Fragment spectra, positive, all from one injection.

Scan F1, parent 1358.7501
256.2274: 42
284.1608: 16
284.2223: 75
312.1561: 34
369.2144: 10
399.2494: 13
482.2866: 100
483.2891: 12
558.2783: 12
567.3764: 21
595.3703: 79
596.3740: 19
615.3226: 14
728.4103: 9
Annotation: No annotation. Retention 7.5 min.

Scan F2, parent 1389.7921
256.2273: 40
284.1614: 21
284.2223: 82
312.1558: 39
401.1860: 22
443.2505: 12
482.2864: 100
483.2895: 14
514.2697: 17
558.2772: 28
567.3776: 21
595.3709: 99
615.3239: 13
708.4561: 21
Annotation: No annotation. Retention 7.6 min.

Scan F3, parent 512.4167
113.0599: 3
123.0805: 5 [C8H11O+]
131.0705: 2
133.0861: 100 [C6H13O3+]
134.0896: 5
177.1124: 30 [C8H17O4+]
221.1389: 4
239.1494: 6 [C10H23O6+]
283.1750: 6 [C12H27O7+]
327.2019: 33 [C14H31O8+]
328.2048: 4
Annotation: Likely formula C26H54O8 ([M+NH4]+, ion C26H58NO8+). Likely class: Organooxygen compounds. Retention 7.8 min.
Structure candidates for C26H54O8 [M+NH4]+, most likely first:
- Dodecylheptaglycol, CCCCCCCCCCCCOCCOCCOCCOCCOCCOCCOCCO (0.38)
- CCCCCCCCCCC(C)OCCOCCOCCOCCOCCOCCOCCO (in silico) (0.04)
- CCCCCCCC(CCCC)OCCOCCOCCOCCOCCOCCOCCO (0.04)
- something else (0.54)

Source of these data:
Organism: Pseudomonas sp. GM30
MS platform: Q Exactive
Study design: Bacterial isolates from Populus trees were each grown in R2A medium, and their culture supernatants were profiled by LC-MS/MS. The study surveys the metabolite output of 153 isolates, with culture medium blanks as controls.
Extract: methanol-water (1:1)
Strain: Pseudomonas sp. GM30
Material: culture supernatant
Method: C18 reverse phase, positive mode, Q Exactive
Medium: R2A
Data set: Populus trees 153 microbial isolates
Tags: Populus tree, Plant-microbiome
